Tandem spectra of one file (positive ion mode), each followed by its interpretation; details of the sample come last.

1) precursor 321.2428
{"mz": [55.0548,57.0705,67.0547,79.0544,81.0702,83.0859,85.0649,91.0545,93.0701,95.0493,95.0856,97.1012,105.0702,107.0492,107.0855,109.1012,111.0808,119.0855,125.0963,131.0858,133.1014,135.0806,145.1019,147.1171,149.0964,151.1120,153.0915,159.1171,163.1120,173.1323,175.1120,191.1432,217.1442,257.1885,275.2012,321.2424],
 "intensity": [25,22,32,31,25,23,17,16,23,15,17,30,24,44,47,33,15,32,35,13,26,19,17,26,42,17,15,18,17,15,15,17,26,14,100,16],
 "assignment": ["C4H7+","C4H9+","C5H7+","C6H7+","C6H9+","C6H11+","C5H9O+","C7H7+","C7H9+","C6H7O+","C7H11+","C7H13+","C8H9+","C7H7O+","C8H11+","C8H13+","C7H11O+","C9H11+","C8H13O+","C10H11+","C10H13+","C9H11O+","C11H13+","C11H15+","C10H13O+","C10H15O+","C9H13O2+","C12H15+","C11H15O+","C13H17+","C12H15O+","C13H19O+","","","C18H27O2+","C20H33O3+ precursor"]}
Assignment: Composition C20H33O3+; not identified further. tR 322 s.

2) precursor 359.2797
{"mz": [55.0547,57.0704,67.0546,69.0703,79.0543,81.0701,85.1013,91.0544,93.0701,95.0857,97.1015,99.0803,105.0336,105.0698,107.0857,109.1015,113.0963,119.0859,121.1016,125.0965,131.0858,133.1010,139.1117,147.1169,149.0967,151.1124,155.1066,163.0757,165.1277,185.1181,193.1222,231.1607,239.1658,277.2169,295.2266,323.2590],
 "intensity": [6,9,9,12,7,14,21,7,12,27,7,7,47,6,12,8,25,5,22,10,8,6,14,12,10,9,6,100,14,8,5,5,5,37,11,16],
 "assignment": ["C4H7+","C4H9+","C5H7+","C5H9+","C6H7+","C6H9+","C6H13+","C7H7+","C7H9+","C7H11+","C7H13+","C6H11O+","C7H5O+","C8H9+","C8H11+","C8H13+","C7H13O+","C9H11+","C9H13+","C8H13O+","C10H11+","C10H13+","C9H15O+","C11H15+","C10H13O+","C10H15O+","C9H15O2+","C10H11O2+","C11H17O+","C10H17O3+","C12H17O2+","","","C18H29O2+","C18H31O3+","C20H35O3+"]}
Assignment: Likely formula C20H38O5 ([M+H]+, ion C20H39O5+). tR 321 s.

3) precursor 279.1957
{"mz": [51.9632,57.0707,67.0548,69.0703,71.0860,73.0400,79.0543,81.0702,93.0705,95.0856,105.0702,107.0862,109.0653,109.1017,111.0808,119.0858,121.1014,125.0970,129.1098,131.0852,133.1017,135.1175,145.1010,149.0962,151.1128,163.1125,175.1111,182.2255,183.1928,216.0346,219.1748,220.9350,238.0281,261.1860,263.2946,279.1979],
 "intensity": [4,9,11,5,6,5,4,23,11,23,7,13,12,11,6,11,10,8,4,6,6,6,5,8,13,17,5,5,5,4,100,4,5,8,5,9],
 "assignment": ["","C4H9+","C5H7+","C5H9+","","","C6H7+","C6H9+","C7H9+","C7H11+","","C8H11+","C7H9O+","C8H13+","C7H11O+","C9H11+","C9H13+","C8H13O+","","","C10H13+","C10H15+","C11H13+","C10H13O+","C10H15O+","C11H15O+","C12H15O+","","","","C15H23O+","","","C17H25O2+","","C17H27O3+ precursor"]}
Assignment: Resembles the [M+H]+ spectrum of Sclareolide (CC1(C)CCCC2(C)C1CCC1(C)OC(=O)CC12, m/z 251.2006); the precursor differs by +CO. So [M+H]+ of C17H26O3. Treat the relationship as a lead only. tR 305 s.

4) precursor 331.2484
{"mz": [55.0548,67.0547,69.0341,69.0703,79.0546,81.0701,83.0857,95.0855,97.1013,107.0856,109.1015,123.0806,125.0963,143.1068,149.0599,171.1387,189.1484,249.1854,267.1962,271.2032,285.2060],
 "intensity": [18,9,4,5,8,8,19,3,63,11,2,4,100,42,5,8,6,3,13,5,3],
 "assignment": ["C4H7+","C5H7+","C4H5O+","C5H9+","C6H7+","C6H9+","C6H11+","","C7H13+","C8H11+","","","C8H13O+","C8H15O2+","C9H9O2+","C10H19O2+","C10H21O3+","","C16H27O3+","",""]}
Assignment: Likely formula C18H34O5 ([M+H]+, ion C18H35O5+). Likely class: Fatty Acyls. tR 306 s.
Structure candidates for C18H34O5 [M+H]+, most likely first: CCOC(=O)CCCCCCCOC(=O)CCCCCCCO (in silico), p=0.09; O=C(O)CCCCCCCCCOC(=O)CCCCCCCO (in silico), p=0.03; none of these, p=0.88

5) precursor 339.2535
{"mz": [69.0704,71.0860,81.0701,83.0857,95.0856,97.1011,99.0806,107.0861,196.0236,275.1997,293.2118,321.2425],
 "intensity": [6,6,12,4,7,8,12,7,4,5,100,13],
 "assignment": ["C5H9+","C5H11+","C6H9+","C6H11+","C7H11+","C7H13+","C6H11O+","C8H11+","","","C18H29O3+","C20H33O3+"]}
Assignment: Composition C20H35O4+; not identified further. Likely class: Fatty Acyls. tR 363 s.

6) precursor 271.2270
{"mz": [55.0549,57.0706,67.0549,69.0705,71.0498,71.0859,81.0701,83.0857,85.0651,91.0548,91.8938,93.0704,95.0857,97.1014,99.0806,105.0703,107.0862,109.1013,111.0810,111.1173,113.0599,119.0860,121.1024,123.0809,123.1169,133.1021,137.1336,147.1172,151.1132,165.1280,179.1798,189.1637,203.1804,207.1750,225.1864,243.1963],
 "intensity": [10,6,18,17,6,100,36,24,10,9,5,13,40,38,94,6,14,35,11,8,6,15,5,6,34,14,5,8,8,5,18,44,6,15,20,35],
 "assignment": ["C4H7+","C4H9+","C5H7+","C5H9+","C4H7O+","C5H11+","C6H9+","C6H11+","C5H9O+","C7H7+","","C7H9+","C7H11+","C7H13+","C6H11O+","C8H9+","C8H11+","C8H13+","C7H11O+","C8H15+","C6H9O2+","C9H11+","","","C9H15+","C10H13+","C10H17+","C11H15+","","","C13H23+","C14H21+","C15H23+","C14H23O+","","C14H27O3+"]}
Assignment: Likely formula C16H30O3 ([M+H]+, ion C16H31O3+). Likely class: Fatty Acyls. tR 354 s.
Structure candidates for C16H30O3 [M+H]+, most likely first: ethyl 9-oxotetradecanoate, CCCCCC(=O)CCCCCCCC(=O)OCC, p=0.49; none of these, p=0.51

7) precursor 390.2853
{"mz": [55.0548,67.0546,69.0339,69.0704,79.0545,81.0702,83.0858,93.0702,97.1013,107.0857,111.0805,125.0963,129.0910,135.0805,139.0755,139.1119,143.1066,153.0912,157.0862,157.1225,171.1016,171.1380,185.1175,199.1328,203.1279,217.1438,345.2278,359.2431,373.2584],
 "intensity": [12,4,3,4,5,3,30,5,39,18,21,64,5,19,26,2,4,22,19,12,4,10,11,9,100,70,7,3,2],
 "assignment": ["C4H7+","C5H7+","","","C6H7+","","C6H11+","C7H9+","C7H13+","C8H11+","C7H11O+","C8H13O+","C7H13O2+","C9H11O+","C8H11O2+","","C8H15O2+","C9H13O2+","C8H13O3+","C9H17O2+","C9H15O3+","C10H19O2+","C10H17O3+","C11H19O3+","C10H19O4+","C11H21O4+","C18H33O6+","",""]}
Assignment: Likely formula C20H36O6 ([M+NH4]+, ion C20H40NO6+). Likely class: Fatty Acyls. tR 355 s.

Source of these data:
Source: Homo sapiens
Acquired on: Q Exactive
Material: skin swab
Dataset: Pharm vs Control Skin study
